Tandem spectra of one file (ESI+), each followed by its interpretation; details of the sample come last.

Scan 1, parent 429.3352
429.3354 999 C28H45O3+ precursor
411.3252 366 C28H43O2+ (loss of H2O)
393.3147 344 C28H41O+ (loss of 2 H2O)
191.1063 256 C12H15O2+
107.0852 154 C8H11+
163.1479 134 C12H19+
149.1322 119 C11H17+
109.1008 117 C8H13+
233.2261 102 C17H29+
95.0850 99 C7H11+
123.1165 94 C9H15+
175.1113 92 C12H15O+
121.1009 91 C9H13+
369.3146 88 C26H41O+ (loss of C2H4O2)
Call: Ion C28H45O3+, likely [M+H]+ of C28H44O3; structure open. Eluted at 12.2 min.
Possible structures for C28H44O3 [M+H]+ (probability): Ergosterol peroxide, CC(C)C(C)C=CC(C)C1CCC2C1(C)CCC1C23C=CC2(CC(O)CCC12C)OO3 0.18 | CC1=CCCC2(C)C(CCC2C(C)C=CC(C)C(C)C)C(=O)CC2OC(CC1)CC2=O 0.07 | CC(C)C(C)C=CC(C)C1CCC2C(=CC3OOCC4=C3CC(O)CC4)CCCC21C 0.03 | something else 0.72

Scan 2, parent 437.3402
437.3408 999 C30H45O2+ precursor
191.1793 754 C14H23+
203.1792 348 C15H23+
217.1947 245 C16H25+
233.1535 226 C15H21O2+
135.1167 224 C10H15+
121.1010 198 C9H13+
123.1166 183 C9H15+
109.1009 149 C8H13+
95.0851 132 C7H11+
149.1324 129 C11H17+
205.1949 127 C15H25+
189.1636 96 C14H21+
219.1378 89 C14H19O2+
Call: The ion is C30H45O2+. Likely class: Prenol lipids. Eluted at 12.7 min.

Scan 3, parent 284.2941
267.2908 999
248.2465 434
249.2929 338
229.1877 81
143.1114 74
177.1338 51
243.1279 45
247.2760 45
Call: The ion is C18H38NO+. Eluted at 11.3 min.

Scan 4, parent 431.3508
167.0700 999 C9H11O3+
431.3507 432 C28H47O3+ precursor
207.1012 196 C12H15O3+
193.0856 143 C11H13O3+
151.0752 123 C9H11O2+
221.1168 114 C13H17O3+
165.0907 80 C10H13O2+
179.0701 76 C10H11O3+
165.0544 74 C9H9O3+
203.1063 73 C13H15O2+
413.3405 67 C28H45O2+ (loss of H2O)
235.1324 65 C14H19O3+
217.1219 62 C14H17O2+
181.0857 60 C10H13O3+
Call: The ion is C28H47O3+. Eluted at 16.4 min.

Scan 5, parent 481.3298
357.2052 999 C22H29O4+
481.3304 778 C31H45O4+ precursor
291.1583 607 C17H23O4+
425.2675 382 C27H37O4+ (loss of C4H8)
341.2103 298 C22H29O3+
413.2677 280 C26H37O4+ (loss of C5H8)
235.0960 161 C13H15O4+
285.1478 89 C18H21O3+
407.2571 59 C27H35O3+ (loss of C4H10O)
289.1427 42 C17H21O4+
135.1166 40 C10H15+
Call: Ion formula probably C31H45O4+. Eluted at 12.6 min.

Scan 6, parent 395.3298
395.3305 999 C28H43O+ precursor
377.3197 179 C28H41+ (loss of H2O)
311.2365 109 C22H31O+ (loss of C6H12)
293.2258 56 C22H29+
269.2260 37 C20H29+
269.1897 33 C19H25O+
307.2415 31 C23H31+ (loss of C5H12O)
251.1790 29 C19H23+
325.2523 25 C23H33O+ (loss of C5H10)
253.1945 19 C19H25+
335.2722 17 C25H35+ (loss of C3H8O)
213.1637 15 C16H21+
159.1165 15 C12H15+
211.1480 12 C16H19+
Call: The ion is C28H43O+. Likely class: Steroids and steroid derivatives. Eluted at 12.1 min.

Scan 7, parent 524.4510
133.0857 999
177.1118 282
283.1746 145 C12H27O7+
97.1007 69 C7H13+
195.1223 61 C8H19O5+
111.1164 53 C8H15+
104.1065 52
117.0906 45 C6H13O2+
239.1490 43 C10H23O6+
Call: Ion C28H62NO7+, likely [M+NH4]+ of C28H58O7; structure open. Likely class: Organooxygen compounds. Eluted at 11.2 min.
Possible structures for C28H58O7 [M+NH4]+ (probability): CCCCCCCCCCCCCCCCOCCOCCOCCOCCOCCOCCO 0.47 | something else 0.53

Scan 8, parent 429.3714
165.0907 999 C10H13O2+
429.3720 575 C29H49O2+ precursor
163.1116 186 C11H15O+
205.1220 141 C13H17O2+
219.1376 109 C14H19O2+
191.1063 106 C12H15O2+
177.0907 82 C11H13O2+
233.1533 64 C15H21O2+
149.0958 64 C10H13O+
401.3407 64 C27H45O2+ (loss of C2H4)
175.1114 53 C12H15O+
411.3615 49 C29H47O+ (loss of H2O)
303.2315 48 C20H31O2+
289.2155 48 C19H29O2+
Call: The ion is C29H49O2+. Likely class: Prenol lipids. Eluted at 16.2 min.

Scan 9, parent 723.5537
165.0907 999 C10H13O2+
199.1114 671 C14H15O+
687.5312 396 C46H71O4+ (loss of 2 H2O)
427.3561 388 C29H47O2+
705.5410 360 C46H73O5+ (loss of H2O)
441.2626 346 C27H37O5+
203.1063 279 C13H15O2+
217.1219 264 C14H17O2+
423.2524 245 C27H35O4+
395.2576 229 C26H35O3+
277.1794 202 C17H25O3+
425.3411 185 C29H45O2+
132.1017 166
481.2948 151 C30H41O5+
Call: Ion C46H75O6+, likely [M+H]+ of C46H74O6; structure open. Eluted at 12.9 min.

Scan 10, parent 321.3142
321.3144 999 C22H41O+ precursor
303.3041 273 C22H39+ (loss of H2O)
97.1007 216 C7H13+
95.0851 181 C7H11+
109.1008 163 C8H13+
111.1165 144 C8H15+
135.1166 105 C10H15+
123.1165 98 C9H15+
149.1322 91 C11H17+
121.1009 83 C9H13+
137.1324 51 C10H17+
163.1479 51 C12H19+
111.0801 43 C7H11O+
107.0852 40 C8H11+
Call: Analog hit: Lactobacillic acid | CCCCCCC1CC1CCCCCCCCCC(=O)O | [M+H-H2O]+ | delta +42.0470 | +C3H6. That gives C22H41O+. Eluted at 14.4 min.

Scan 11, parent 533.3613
341.1740 999 C21H25O4+
465.2993 772 C30H41O4+ (loss of C5H8)
277.1430 359 C16H21O4+
409.2365 357 C26H33O4+
397.2368 329 C25H33O4+
339.1947 256 C22H27O3+
533.3608 218 C35H49O4+ precursor
447.2888 78 C30H39O3+ (loss of C5H10O)
515.3512 78 C35H47O3+ (loss of H2O)
391.2266 76 C26H31O3+
463.3216 70 C31H43O3+ (loss of C4H6O)
275.1275 64 C16H19O4+
221.0807 64 C12H13O4+
283.2416 57 C21H31+
Call: Ion formula probably C35H49O4+. Eluted at 11.4 min.

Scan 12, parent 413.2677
357.2054 999 C22H29O4+ (loss of C4H8)
413.2675 196 C26H37O4+ precursor
291.1586 187 C17H23O4+
235.0963 126 C13H15O4+
228.2318 70
289.1433 53 C17H21O4+
Call: Ion formula probably C26H37O4+. Eluted at 12.8 min.

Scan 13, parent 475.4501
475.4501 999 C32H59O2+ precursor
457.4399 513 C32H57O+ (loss of H2O)
95.0851 121 C7H11+
439.4294 116 C32H55+ (loss of 2 H2O)
109.1008 113 C8H13+
123.1165 78 C9H15+
97.1007 62 C7H13+
135.1166 60 C10H15+
121.1009 54 C9H13+
149.1322 42 C11H17+
137.1323 42 C10H17+
111.1164 38 C8H15+
151.1479 26 C11H19+
163.1478 25 C12H19+
Call: The ion is C32H59O2+. Likely class: Fatty Acyls. Eluted at 11.0 min.

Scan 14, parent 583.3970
373.2002 999 C22H29O5+
357.2053 602 C22H29O4+
441.2629 512 C27H37O5+
291.1586 473 C17H23O4+
423.2522 323 C27H35O4+
583.3985 300 C36H55O6+ precursor
391.2106 273 C22H31O6+
301.1432 245 C18H21O4+
289.1429 232 C17H21O4+
235.0963 225 C13H15O4+
459.2731 213 C27H39O6+
355.1900 201 C22H27O4+
375.2155 186 C22H31O5+
497.3265 170 C31H45O5+ (loss of C5H10O)
Call: Ion C36H55O6+, likely [M+H]+ of C36H54O6; structure open. Eluted at 13.1 min.

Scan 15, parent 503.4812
503.4823 999 C34H63O2+ precursor
485.4714 492 C34H61O+ (loss of H2O)
95.0851 131 C7H11+
109.1009 123 C8H13+
467.4606 105 C34H59+ (loss of 2 H2O)
123.1166 80 C9H15+
97.1007 77 C7H13+
135.1166 62 C10H15+
121.1010 60 C9H13+
111.1164 48 C8H15+
149.1324 41 C11H17+
137.1323 40 C10H17+
151.1479 29 C11H19+
163.1479 26 C12H19+
Call: The ion is C34H63O2+. Likely class: Fatty Acyls. Eluted at 13.2 min.

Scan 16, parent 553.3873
361.2002 999 C21H29O5+
343.1899 502 C21H27O4+
285.1480 144 C18H21O3+
341.2106 124 C22H29O3+
277.1431 111 C16H21O4+
359.2209 108 C22H31O4+
331.1895 86 C20H27O4+
221.0806 74 C12H13O4+
303.1583 56 C18H23O4+
429.2624 54 C26H37O5+
273.1477 51 C17H21O3+
411.2522 44 C26H35O4+
399.2519 42 C25H35O4+
Call: Ion C35H53O5+, likely [M+H]+ of C35H52O5; structure open. Likely class: Prenol lipids. Eluted at 11.2 min.
Possible structures for C35H52O5 [M+H]+ (probability): CC(C)=CCCC(C)=CCC12CC3CC(C(C)(C)O)C(CC=C(C)C)(C1=O)C(=O)C(C(=O)C(C)C)(C2=O)C3(C)C 0.14 | something else 0.86

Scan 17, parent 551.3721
293.1382 999 C16H21O5+
551.3687 904 C35H51O5+ precursor
483.3095 599 C30H43O5+ (loss of C5H8)
415.2476 367 C25H35O5+
427.2474 343 C26H35O5+
359.1845 288 C21H27O5+
465.2994 261 C30H41O4+ (loss of C5H10O)
533.3609 256 C35H49O4+ (loss of H2O)
357.2055 232 C22H29O4+
277.1429 217 C16H21O4+
343.1902 202 C21H27O4+
341.1751 191 C21H25O4+
397.2365 190 C25H33O4+
275.1276 188 C16H19O4+
Call: The ion is C35H51O5+. Likely class: Prenol lipids. Eluted at 11.3 min.

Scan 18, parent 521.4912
521.4917 999 C34H65O3+ precursor
97.1007 211 C7H13+
135.1165 186 C10H15+
139.1114 178 C9H15O+
149.1321 173 C11H17+
153.1270 166 C10H17O+
163.1478 160 C12H19+
95.0850 157 C7H11+
109.1008 153 C8H13+
167.1425 143 C11H19O+
177.1633 128 C13H21+
191.1792 123 C14H23+
125.0957 119 C8H13O+
111.1163 116 C8H15+
Call: The ion is C34H65O3+. Another ion of the same compound would help confirm this. Eluted at 15.3 min.

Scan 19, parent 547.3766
355.1900 999 C22H27O4+
479.3145 760 C31H43O4+ (loss of C5H8)
339.1947 366 C22H27O3+
291.1585 356 C17H23O4+
423.2523 344 C27H35O4+
411.2523 341 C26H35O4+
547.3774 166 C36H51O4+ precursor
463.3205 97 C31H43O3+ (loss of C5H8O)
235.0961 75 C13H15O4+
405.2422 74 C27H33O3+
289.1429 64 C17H21O4+
283.2413 62 C21H31+
461.3051 60 C31H41O3+ (loss of C5H10O)
529.3674 57 C36H49O3+ (loss of H2O)
Call: Ion formula probably C36H51O4+. Another ion of the same compound would help confirm this. Eluted at 12.1 min.

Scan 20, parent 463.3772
445.3669 999 C29H49O3+ (loss of H2O)
177.0907 429 C11H13O2+
139.0751 165 C8H11O2+
463.3777 134 C29H51O4+ precursor
403.3560 98 C27H47O2+ (loss of C2H4O2)
417.3719 93 C28H49O2+ (loss of CH2O2)
399.3618 74 C28H47O+ (loss of CH2O2 + H2O)
179.0699 69 C10H11O3+
137.0595 68 C8H9O2+
427.3560 65 C29H47O2+ (loss of 2 H2O)
165.0543 57 C9H9O3+
193.0856 54 C11H13O3+
167.0700 52 C9H11O3+
97.1007 45 C7H13+
Call: Ion C29H51O4+, likely [M+H]+ of C29H50O4; structure open. Eluted at 16.0 min.
Possible structures for C29H50O4 [M+H]+ (probability): CC1=C(C)C(=O)C2(CCC(C)(O)CCCC(C)CCCC(C)CCCC(C)C)OC2(C)C1=O 0.12 | Alpha-Tocospiro A, CC(=O)C1(O)C(C)=C(C)C(=O)C12CCC(C)(CCCC(C)CCCC(C)CCCC(C)C)O2 0.11 | CC1=C(CCC(C)(O)CCCC(C)CCCC(C)CCCC(C)C)C(=O)C2(C)OC2(C)C1=O 0.11 | CC(=O)C12OC(C)(CCCC(C)CCCC(C)CCCC(C)C)CCC1(O)C(=O)C(C)=C2C 0.05 | CC1=C2CCC(C)(CCCC(C)CCCC(C)CCCC(C)C)OC23OC3(C)C(C)(O)C1=O 0.03 | something else 0.58

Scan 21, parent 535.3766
343.1897 999 C21H27O4+
277.1429 357 C16H21O4+
411.2524 245 C26H35O4+
467.3144 205 C30H43O4+ (loss of C5H8)
341.2104 190 C22H29O3+
399.2512 109 C25H35O4+
221.0805 105 C12H13O4+
285.1479 74 C18H21O3+
393.2413 56 C26H33O3+
135.1165 53 C10H15+
449.3034 50 C30H41O3+ (loss of C5H10O)
517.3646 48 C35H49O3+ (loss of H2O)
109.1008 47 C8H13+
331.1898 44 C20H27O4+
Call: Ion formula probably C35H51O4+. Likely class: Prenol lipids. Eluted at 12.6 min.

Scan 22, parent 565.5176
95.0850 999 C7H11+
109.1008 852 C8H13+
529.4975 746 C36H65O2+ (loss of 2 H2O)
123.1165 580 C9H15+
135.1166 447 C10H15+
511.4867 401 C36H63O+ (loss of 3 H2O)
97.1007 361 C7H13+
121.1009 337 C9H13+
137.1324 324 C10H17+
149.1322 317 C11H17+
111.1164 237 C8H15+
99.0800 231 C6H11O+
163.1478 172 C12H19+
151.1477 170 C11H19+
Call: The ion is C36H69O4+. Likely class: Fatty Acyls. Eluted at 17.1 min.

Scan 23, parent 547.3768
355.1900 999 C22H27O4+
291.1585 403 C17H23O4+
479.3147 385 C31H43O4+ (loss of C5H8)
339.1947 315 C22H27O3+
423.2524 265 C27H35O4+
411.2524 227 C26H35O4+
269.0361 207
235.0962 157 C13H15O4+
547.3824 111 C36H51O4+ precursor
289.1429 88 C17H21O4+
405.2421 72 C27H33O3+
463.3199 66 C31H43O3+ (loss of C5H8O)
111.0437 64 C6H7O2+
461.3049 55 C31H41O3+ (loss of C5H10O)
Call: Precursor ion composition C36H51O4+; no structure assigned. Eluted at 11.6 min.

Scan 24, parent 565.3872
221.0804 999 C12H13O4+
441.2626 849 C27H37O5+
293.1376 551 C16H21O5+
497.3261 342 C31H45O5+ (loss of C5H8)
291.1583 309 C17H23O4+
239.0909 285 C12H15O5+
203.1791 268 C15H23+
373.2004 203 C22H29O5+
307.1535 181 C17H23O5+
425.2669 178 C27H37O4+
361.2000 161 C21H29O5+
357.2053 157 C22H29O4+
439.4250 134
305.1378 120 C17H21O5+
Call: Ion formula probably C36H53O5+. Eluted at 14.8 min.

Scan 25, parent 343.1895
343.1900 999 C21H27O4+ precursor
221.0806 745 C12H13O4+
203.0701 317 C12H11O3+
325.1793 247 C21H25O3+ (loss of H2O)
223.0962 45 C12H15O4+
123.1166 31 C9H15+
Call: The ion is C21H27O4+. Possibly formed in the source. Eluted at 12.0 min.

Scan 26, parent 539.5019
539.5029 999 C34H67O4+ precursor
97.1007 255 C7H13+
109.1008 195 C8H13+
95.0850 194 C7H11+
111.1165 177 C8H15+
521.4907 145 C34H65O3+ (loss of H2O)
123.1165 132 C9H15+
135.1166 118 C10H15+
149.1320 118 C11H17+
121.1010 108 C9H13+
153.1270 85 C10H17O+
139.1117 83 C9H15O+
167.1425 76 C11H19O+
163.1478 75 C12H19+
Call: The ion is C34H67O4+. Eluted at 15.3 min.

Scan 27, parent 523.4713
523.4724 999 C33H63O4+ precursor
95.0851 678 C7H11+
109.1009 459 C8H13+
123.1166 321 C9H15+
97.1007 243 C7H13+
111.1165 241 C8H15+
137.1324 196 C10H17+
151.1478 111 C11H19+
125.1322 86 C9H17+
225.2213 82 C15H29O+
207.2103 73 C15H27+
135.1166 40 C10H15+
Call: The ion is C33H63O4+. Likely class: Glycerolipids. Eluted at 14.4 min.

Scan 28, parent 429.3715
411.3614 999 C29H47O+ (loss of H2O)
429.3718 973 C29H49O2+ precursor
393.3507 265 C29H45+ (loss of 2 H2O)
175.1114 175 C12H15O+
165.0908 173 C10H13O2+
357.3147 172 C25H41O+ (loss of C4H8O)
271.2050 170 C19H27O+
229.1585 133 C16H21O+
217.1584 124 C15H21O+
341.0173 123
95.0851 120 C7H11+
109.1008 102 C8H13+
257.1897 99 C18H25O+
203.1427 99 C14H19O+
Call: Ion C29H49O2+, likely [M+H]+ of C29H48O2; structure open. Eluted at 15.7 min.
Possible structures for C29H48O2 [M+H]+ (probability): CCC(CCC(C)C1CCC2C3C(=O)C=C4CC(O)CCC4(C)C3CCC12C)C(C)C 0.12 | CCC(CCC(C)C1CCC2C3C(C=O)=C4CC(O)CCC4(C)C3CCC12C)C(C)C 0.08 | Stigmastane-3,6-dione, CCC(CCC(C)C1CCC2C3CC(=O)C4CC(=O)CCC4(C)C3CCC12C)C(C)C 0.04 | something else 0.76

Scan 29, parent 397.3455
121.0644 999 C8H9O+
397.3456 136 C28H45O+ precursor
147.0801 120 C10H11O+
109.1008 90 C8H13+
95.0850 83 C7H11+
161.0958 67 C11H13O+
135.0802 61 C9H11O+
123.1164 54 C9H15+
97.1007 49 C7H13+
Call: Ion formula probably C28H45O+. Eluted at 17.2 min.

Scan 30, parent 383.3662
383.3661 999 C28H47+ precursor
147.1166 228 C11H15+
161.1322 218 C12H17+
135.1166 180 C10H15+
109.1008 117 C8H13+
175.1478 111 C13H19+
149.1322 100 C11H17+
215.1791 89 C16H23+
243.2103 86 C18H27+
189.1633 84 C14H21+
203.1791 82 C15H23+
95.0850 81 C7H11+
257.2259 76 C19H29+
273.2570 72 C20H33+
Call: The ion is C28H47+. Likely class: Steroids and steroid derivatives. Eluted at 15.1 min.
Possible structures (probability): Campesterol, CC(C)C(C)CCC(C)C1CCC2C3CC=C4CC(O)CCC4(C)C3CCC12C as [M+H-H2O]+ 0.26 | 6alpha-hydroxycampestanol, CC(C)C(C)CCC(C)C1CCC2C3CC(O)C4CC(O)CCC4(C)C3CCC12C as [M+H-2H2O]+ 0.04 | something else 0.70

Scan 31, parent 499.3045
135.1166 999 C10H15+
325.1791 399 C21H25O3+
499.2985 296 C30H43O6+ precursor
411.2529 289 C26H35O4+ (loss of C4H8O2)
343.1903 259 C21H27O4+
203.0702 236 C12H11O3+
221.0806 222 C12H13O4+
481.2904 217
191.1429 204 C13H19O+
107.0852 200 C8H11+
271.1323 173 C17H19O3+
93.0694 160 C7H9+
289.1428 132 C17H21O4+
203.1064 126 C13H15O2+
Call: The ion is C30H43O6+. Eluted at 11.1 min.

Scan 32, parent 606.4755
334.2407 999 C17H36NO3S+
588.4642 538 C33H66NO5S+ (loss of H2O)
352.2510 318 C17H38NO4S+
124.0060 132 C2H6NO3S+
272.2581 124 C16H34NO2+
348.2560 67 C18H38NO3S+
Call: Ion formula probably C33H68NO6S+. Eluted at 13.3 min.

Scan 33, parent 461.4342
461.4347 999 C31H57O2+ precursor
95.0851 379 C7H11+
109.1009 363 C8H13+
443.4245 297 C31H55O+ (loss of H2O)
123.1166 232 C9H15+
97.1008 166 C7H13+
135.1166 145 C10H15+
111.1165 126 C8H15+
137.1323 116 C10H17+
149.1323 113 C11H17+
121.1010 96 C9H13+
163.1480 86 C12H19+
401.3411 70
177.0543 60
Call: Ion formula probably C31H57O2+. Eluted at 13.2 min.

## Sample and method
Source given for the study: soil microbial community
MS platform: LTQ Orbitrap Velos Pro
Treatment: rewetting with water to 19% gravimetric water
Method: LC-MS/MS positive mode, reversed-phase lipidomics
Time: 30 min after wet-up
Material: arid grassland soil
Title: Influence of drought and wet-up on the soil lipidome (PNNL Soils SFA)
